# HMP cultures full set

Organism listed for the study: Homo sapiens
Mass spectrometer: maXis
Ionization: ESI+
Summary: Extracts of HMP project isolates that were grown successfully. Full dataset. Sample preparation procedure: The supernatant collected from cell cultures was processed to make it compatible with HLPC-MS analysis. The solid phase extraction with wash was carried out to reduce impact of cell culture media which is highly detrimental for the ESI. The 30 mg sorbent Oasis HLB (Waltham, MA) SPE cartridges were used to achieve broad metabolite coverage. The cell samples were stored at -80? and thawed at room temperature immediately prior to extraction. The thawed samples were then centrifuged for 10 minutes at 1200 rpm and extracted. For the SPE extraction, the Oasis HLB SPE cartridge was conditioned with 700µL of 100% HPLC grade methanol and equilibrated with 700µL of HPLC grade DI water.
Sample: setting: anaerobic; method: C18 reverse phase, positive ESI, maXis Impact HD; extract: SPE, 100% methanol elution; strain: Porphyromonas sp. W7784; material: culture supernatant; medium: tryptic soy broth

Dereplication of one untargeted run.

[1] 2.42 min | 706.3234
+++ [above 40% of base peak]: 428.213 | ++ [10-40%]: 226.119, 331.160 [C13H23N4O6+], 429.217, 706.320 [C32H48N7O9S+ (precursor)] | + [below 10%]: 195.113 [C10H15N2O2+], 198.122, 206.100 [C8H16NO5+], 216.098, 217.082, 234.107, 251.120 [C13H19N2OS+], 279.118, 314.135, 360.190
Call: Ion C32H48N7O9S+, likely [M+H]+ of C32H47N7O9S; structure open. (p = 0.94).
Structure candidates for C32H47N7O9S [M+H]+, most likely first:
CSCCC(N)C(=O)NC(Cc1ccccc1)C(=O)N1CCCC1C(=O)N1CCCC1C(=O)NC(CCC(N)=O)C(=O)NC(CO)C(=O)O (in silico) (19%)
not listed (81%)

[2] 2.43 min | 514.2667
+++ [above 40% of base peak]: 270.145 [C12H20N3O4+] | ++ [10-40%]: 116.070 [C5H10NO2+], 173.091 [C7H13N2O3+], 271.147, 514.266 [C26H36N5O6+ (precursor)] | + [below 10%]: 120.080, 155.081 [C7H11N2O2+], 217.133 [C13H17N2O+], 245.127 [C14H17N2O2+], 417.214
Call: Ion C26H36N5O6+, likely [M+H]+ of C26H35N5O6; structure open. Class: Polypeptides. (p = 0.96).
Structure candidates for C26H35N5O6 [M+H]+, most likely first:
O=C(NC(Cc1ccccc1)C(=O)N1CCCC1C(=O)NCC(=O)N1CCCC1C(=O)O)C1CCCN1 (in silico) (22%)
not listed (78%)

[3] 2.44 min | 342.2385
+++ [above 40% of base peak]: 229.154 [C11H21N2O3+] | ++ [10-40%]: 86.096 [C5H12N+], 199.181, 230.158, 342.239 [C17H32N3O4+ (precursor)] | + [below 10%]: 183.149 [C10H19N2O+], 211.145, 227.176, 231.169
Call: Formula C17H31N3O4, ion [M+H]+. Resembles diprotin A (CCC(C)C(N)C(=O)N1CCCC1C(=O)NC(C(=O)O)C(C)CC) but not peak for peak; possibly an isomer.

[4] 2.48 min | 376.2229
+++ [above 40% of base peak]: 116.070 [C5H10NO2+], 120.080, 233.165 [C14H21N2O+] | ++ [10-40%]: 86.096 [C5H12N+], 234.168, 261.159 [C15H21N2O2+] | + [below 10%]: 117.073, 121.084, 229.154 [C11H21N2O3+], 262.163, 263.140, 315.170 [C18H23N2O3+]
Call: The ion is C20H30N3O4+. Class: Carboxylic acids and derivatives. (p = 1.00)

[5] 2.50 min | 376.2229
+++ [above 40% of base peak]: 116.070 [C5H10NO2+], 120.080, 233.164 [C14H21N2O+], 261.159 [C15H21N2O2+] | ++ [10-40%]: 86.096 [C5H12N+], 234.168, 263.139 [C14H19N2O3+] | + [below 10%]: 117.073, 121.083, 229.155 [C11H21N2O3+], 262.161, 315.169 [C18H23N2O3+]
Call: The ion is C20H30N3O4+. (p = 1.00)

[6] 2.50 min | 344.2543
+++ [above 40% of base peak]: 86.096 [C5H12N+], 185.165 [C10H21N2O+], 213.158 [C11H21N2O2+], 229.154 [C11H21N2O3+] | ++ [10-40%]: 142.121 [C8H16NO+], 183.149 [C10H19N2O+], 186.169, 199.181 [C11H23N2O+], 211.143 [C11H19N2O2+], 227.175 [C12H23N2O2+], 231.170 [C11H23N2O3+] | + [below 10%]: 87.099, 116.071 [C5H10NO2+], 132.100, 184.154, 214.161, 230.157, 231.133 [C10H19N2O4+], 245.183 [C12H25N2O3+], 342.241
Call: Ion C17H34N3O4+, likely [M+H]+ of C17H33N3O4; structure open. (p = 0.98)

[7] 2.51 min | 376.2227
+++ [above 40% of base peak]: 86.096 [C5H12N+], 116.070 [C5H10NO2+], 120.080, 233.165 [C14H21N2O+], 261.159 [C15H21N2O2+] | ++ [10-40%]: 234.167, 263.138 [C14H19N2O3+] | + [below 10%]: 117.074, 121.083, 229.155 [C11H21N2O3+], 262.161
Call: The ion is C20H30N3O4+. (p = 1.00)

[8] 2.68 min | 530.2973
+++ [above 40% of base peak]: 229.154 [C11H21N2O3+] | ++ [10-40%]: 86.096 [C5H12N+], 127.087 [C6H11N2O+], 155.081 [C7H11N2O2+], 230.158, 442.265, 530.300 [C27H40N5O6+ (precursor)] | + [below 10%]: 120.080, 169.134, 302.147 [C16H20N3O3+], 376.222, 441.763, 442.766, 461.769, 527.317
Call: Ion C27H40N5O6+, likely [M+H]+ of C27H39N5O6; structure open. (p = 0.93).
Structure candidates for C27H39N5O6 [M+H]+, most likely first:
CCC(C)C(NC(=O)C1CCCN1C(=O)C(Cc1ccccc1)NC(=O)C1CCCN1C(=O)CN)C(=O)O (45%)
CC(C)CC(NC(=O)C1CCCN1C(=O)C(Cc1ccccc1)NC(=O)C1CCCN1C(=O)CN)C(=O)O (14%)
not listed (41%)

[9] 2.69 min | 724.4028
+++ [above 40% of base peak]: 724.403 [C37H54N7O8+ (precursor)] | ++ [10-40%]: 155.080 [C7H11N2O2+], 183.148 [C10H19N2O+], 217.134 [C13H17N2O+], 240.169 [C12H22N3O2+], 252.134 [C12H18N3O3+], 337.223, 365.219, 480.280 | + [below 10%]: 116.070 [C5H10NO2+], 120.080, 127.086 [C6H11N2O+], 211.142 [C11H19N2O2+], 229.154 [C11H21N2O3+], 230.114, 244.127 [C10H18N3O4+], 245.128 [C14H17N2O2+], 268.163 [C13H22N3O3+], 285.145, 338.226, 481.283, 609.339
Call: Ion C37H54N7O8+, likely [M+H]+ of C37H53N7O8; structure open. Class: Polypeptides. (p = 0.99).
Structure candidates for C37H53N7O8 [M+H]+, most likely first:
CCC(C)C(NC(=O)C1CCCN1C(=O)CNC(=O)C1CCCN1C(=O)C(Cc1ccccc1)NC(=O)C1CCCN1)C(=O)N1CCCC1C(=O)O (in silico) (7%)
CC(C)CC(NC(=O)C1CCCN1C(=O)CNC(=O)C1CCCN1C(=O)C(Cc1ccccc1)NC(=O)C1CCCN1)C(=O)N1CCCC1C(=O)O (in silico) (3%)
not listed (90%)

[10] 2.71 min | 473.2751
+++ [above 40% of base peak]: 229.154 [C11H21N2O3+] | ++ [10-40%]: 217.133 [C13H17N2O+], 230.157, 423.261 [C21H35N4O5+] | + [below 10%]: 116.071 [C5H10NO2+], 120.077, 165.104, 213.124, 215.139 [C10H19N2O3+], 236.141 [C17H18N+], 245.129 [C14H17N2O2+], 376.224, 473.275 [C25H37N4O5+ (precursor)]
Call: Ion C25H37N4O5+, likely [M+H]+ of C25H36N4O5; structure open. (p = 0.95).
Structure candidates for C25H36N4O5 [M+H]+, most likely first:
CCC(C)C(NC(=O)C1CCCN1C(=O)C(Cc1ccccc1)NC(=O)C1CCCN1)C(=O)O (in silico) (19%)
CC(C)CC(NC(=O)C1CCCN1C(=O)C(Cc1ccccc1)NC(=O)C1CCCN1)C(=O)O (in silico) (3%)
not listed (78%)

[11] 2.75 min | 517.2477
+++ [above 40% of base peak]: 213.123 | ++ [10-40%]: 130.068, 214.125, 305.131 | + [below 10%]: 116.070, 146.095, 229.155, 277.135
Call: Not annotated.

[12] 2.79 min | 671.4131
+++ [above 40% of base peak]: 473.275 [C25H37N4O5+] | ++ [10-40%]: 120.079, 217.133 [C13H17N2O+], 245.129 [C14H17N2O2+], 279.171, 474.278 | + [below 10%]: 126.053 [C6H8NO2+], 360.194 [C24H26NO2+], 376.223, 671.410 [C35H55N6O7+ (precursor)]
Call: Ion C35H55N6O7+, likely [M+H]+ of C35H54N6O7; structure open. Class: Polypeptides. (p = 0.97).
Structure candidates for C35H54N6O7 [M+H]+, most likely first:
CC(C)CC(NC(=O)C(Cc1ccccc1)NC(=O)C1CCCN1C(=O)C1CCCN1C(=O)C(NC(=O)C(N)C(C)C)C(C)C)C(=O)O (47%)
CCC(C)C(NC(=O)C(Cc1ccccc1)NC(=O)C1CCCN1C(=O)C1CCCN1C(=O)C(NC(=O)C(N)C(C)C)C(C)C)C(=O)O (in silico) (3%)
not listed (50%)

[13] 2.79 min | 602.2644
+++ [above 40% of base peak]: 116.070 [C5H10NO2+], 167.081 [C8H11N2O2+], 217.133 [C13H17N2O+], 245.129 [C14H17N2O2+], 340.132 [C15H22N3O4S+], 360.189, 459.204 | ++ [10-40%]: 120.080, 213.122 [C10H17N2O3+], 218.139, 246.132, 263.140, 341.135, 361.194, 460.212, 487.202, 602.261 [C29H40N5O7S+ (precursor)] | + [below 10%]: 86.095 [C5H12N+], 215.081, 243.078, 488.204, 599.342
Call: Ion C29H40N5O7S+, likely [M+H]+ of C29H39N5O7S; structure open. (p = 0.96).
Structure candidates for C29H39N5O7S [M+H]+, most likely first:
CSCCC(NC(=O)C1CCC(=O)N1)C(=O)N1CCCC1C(=O)NC(Cc1ccccc1)C(=O)N1CCCC1C(=O)O (in silico) (22%)
not listed (78%)

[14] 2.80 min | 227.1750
+++ [above 40% of base peak]: 86.096 [C5H12N+], 227.174 [C12H23N2O2+ (precursor)] | ++ [10-40%]: 114.092 [C6H12NO+], 154.158 [C10H20N+], 181.097, 182.153 [C11H20NO+], 199.178 | + [below 10%]: 107.049 [C7H7O+], 125.062, 171.113, 182.128, 184.164, 185.031, 185.157
Call: Ion C12H23N2O2+, likely [M+H]+ of C12H22N2O2; structure open. Class: Carboxylic acids and derivatives. (p = 0.95).
Structure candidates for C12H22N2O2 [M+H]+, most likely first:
Cyclo(L-leucyl-leucyl), CC(C)CC1NC(=O)C(CC(C)C)NC1=O (51%)
Cyclo-(Leu-Ile), CCC(C)C1N=C(O)C(CC(C)C)N=C1O (4%)
not listed (45%)

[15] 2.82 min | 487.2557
+++ [above 40% of base peak]: 86.096 [C5H12N+], 116.070 [C5H10NO2+] | ++ [10-40%]: 120.080, 229.154 [C11H21N2O3+] | + [below 10%]: 117.073, 231.112 [C13H15N2O2+], 259.108 [C14H15N2O3+], 372.191 [C20H26N3O4+]
Call: Ion C25H35N4O6+, likely [M+H]+ of C25H34N4O6; structure open. Class: Polypeptides. (p = 0.91).
Structure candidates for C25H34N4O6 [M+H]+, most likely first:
CC(C)CC(NC(=O)C(Cc1ccccc1)NC(=O)C1CCC(=O)N1)C(=O)N1CCCC1C(=O)O (in silico) (9%)
CCC(C)C(NC(=O)C(Cc1ccccc1)NC(=O)C1CCC(=O)N1)C(=O)N1CCCC1C(=O)O (in silico) (5%)
not listed (86%)

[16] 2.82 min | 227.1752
+++ [above 40% of base peak]: 227.173 [C12H23N2O2+ (precursor)] | ++ [10-40%]: 86.096 [C5H12N+], 114.091 [C6H12NO+], 182.153 [C11H20NO+] | + [below 10%]: 87.101, 98.086, 122.096 [C8H12N+], 125.070 [C6H9N2O+], 138.115, 140.957, 148.959, 154.157, 155.058, 159.969, 163.143 [C7H19N2O2+], 171.191, 180.117, 181.096, 199.179 [C11H23N2O+], 200.181, 206.136
Call: The ion is C12H23N2O2+. Class: Carboxylic acids and derivatives. (p = 1.00)

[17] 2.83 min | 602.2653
+++ [above 40% of base peak]: 116.071 [C5H10NO2+], 217.134 [C13H17N2O+], 245.128 [C14H17N2O2+], 340.132 [C15H22N3O4S+], 360.191, 459.207, 487.200 [C24H31N4O5S+] | ++ [10-40%]: 167.081 [C8H11N2O2+], 213.122 [C10H17N2O3+], 218.135, 229.153 [C11H21N2O3+], 243.077, 341.133, 361.194, 460.210, 488.207, 602.271 | + [below 10%]: 120.081, 246.133, 342.123, 362.200, 599.330
Call: Ion C29H40N5O7S+, likely [M+H]+ of C29H39N5O7S; structure open. Class: Polypeptides. (p = 0.96).
Structure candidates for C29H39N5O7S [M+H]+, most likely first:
CSCCC(NC(=O)C1CCC(=O)N1)C(=O)N1CCCC1C(=O)NC(Cc1ccccc1)C(=O)N1CCCC1C(=O)O (in silico) (21%)
not listed (79%)

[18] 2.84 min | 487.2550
+++ [above 40% of base peak]: 86.096 [C5H12N+], 116.070 [C5H10NO2+] | ++ [10-40%]: 120.079, 229.154 [C11H21N2O3+], 231.113 [C13H15N2O2+] | + [below 10%]: 117.072, 230.161, 372.190 [C20H26N3O4+]
Call: Ion C25H35N4O6+, likely [M+H]+ of C25H34N4O6; structure open. Class: Polypeptides. (p = 0.91).
Structure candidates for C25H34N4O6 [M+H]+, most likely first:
CC(C)CC(NC(=O)C(Cc1ccccc1)NC(=O)C1CCC(=O)N1)C(=O)N1CCCC1C(=O)O (in silico) (9%)
CCC(C)C(NC(=O)C(Cc1ccccc1)NC(=O)C1CCC(=O)N1)C(=O)N1CCCC1C(=O)O (in silico) (5%)
not listed (86%)

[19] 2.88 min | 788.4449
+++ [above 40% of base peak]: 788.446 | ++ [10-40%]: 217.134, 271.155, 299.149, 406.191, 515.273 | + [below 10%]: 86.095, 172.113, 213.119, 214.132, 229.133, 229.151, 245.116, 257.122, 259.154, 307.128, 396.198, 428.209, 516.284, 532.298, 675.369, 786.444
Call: No annotation.

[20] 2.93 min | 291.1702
+++ [above 40% of base peak]: 178.086 [C10H12NO2+] | ++ [10-40%]: 86.096 [C5H12N+], 117.056 [C8H7N+•], 130.067, 132.080 [C9H10N+] | + [below 10%]: 75.026, 103.055, 109.050, 119.073, 129.072, 151.049 [C7H7N2O2+], 160.073, 166.135, 169.045, 174.092, 179.090, 180.088, 182.054, 219.086, 270.056, 272.116, 291.173
Call: Ion C16H23N2O3+, likely [M+H]+ of C16H22N2O3; structure open. (p = 0.98)

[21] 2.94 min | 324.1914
+++ [above 40% of base peak]: 324.190 [C16H26N3O4+ (precursor)] | ++ [10-40%]: 137.071 [C7H9N2O+], 151.121 [C9H15N2+], 179.116 [C10H15N2O+], 207.112 [C11H15N2O2+] | + [below 10%]: 109.079, 120.081, 123.090 [C7H11N2+], 124.068, 135.089, 136.100 [C8H12N2+•], 138.077, 149.076, 150.078 [C8H10N2O+•], 151.085 [C8H11N2O+], 152.094, 165.109, 177.998, 178.074 [C9H10N2O2+•], 179.081 [C9H11N2O2+], 180.120, 208.113
Call: Ion C16H26N3O4+, likely [M+H]+ of C16H25N3O4; structure open. Class: Carboxylic acids and derivatives. (p = 0.96)

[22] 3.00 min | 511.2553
+++ [above 40% of base peak]: 227.118 [C14H15N2O+], 255.112 [C15H15N2O2+], 283.108 [C16H15N2O3+] | ++ [10-40%]: 130.064 [C9H8N+], 229.154 [C11H21N2O3+], 256.115, 380.160 | + [below 10%]: 228.121, 284.112
Call: Ion C27H35N4O6+, likely [M+H]+ of C27H34N4O6; structure open. (p = 0.96)

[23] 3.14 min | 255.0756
+++ [above 40% of base peak]: 227.081 [C13H11N2O2+], 255.076 [C14H11N2O3+ (precursor)] | ++ [10-40%]: 154.064 [C11H8N+], 181.076 [C12H9N2+], 209.069 [C13H9N2O+], 228.082 | + [below 10%]: 84.044 [C4H6NO+], 105.043, 127.051, 153.059, 168.042 [C11H6NO+], 180.076, 182.058 [C12H8NO+], 182.079, 183.082, 200.020, 218.047, 227.116, 228.056, 237.062, 238.067, 247.916
Call: Ion C14H11N2O3+, likely [M+H]+ of C14H10N2O3; structure open. (p = 0.95).
Structure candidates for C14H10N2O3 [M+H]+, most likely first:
9H-Pyrido(3,4-b)indole-3-carboxylic acid, 1-acetyl-, CC(=O)c1nc(C(=O)O)cc2c1[nH]c1ccccc12 (15%)
O=C(O)c1cc2c([nH]c3ccccc32)c(C=CO)n1 (in silico) (10%)
not listed (75%)

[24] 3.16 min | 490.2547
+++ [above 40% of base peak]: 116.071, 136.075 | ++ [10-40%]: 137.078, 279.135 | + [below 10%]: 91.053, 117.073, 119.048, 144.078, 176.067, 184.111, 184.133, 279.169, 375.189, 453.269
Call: No confident match or formula.

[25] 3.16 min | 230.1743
+++ [above 40% of base peak]: 86.096 [C5H12N+], 132.102 [C6H14NO2+] | ++ [10-40%]: 99.080 [C6H11O+], 181.094 | + [below 10%]: 133.105, 153.108, 189.053
Call: Ion C12H24NO3+, likely [M+H]+ of C12H23NO3; structure open. Class: Carboxylic acids and derivatives. (p = 0.99)
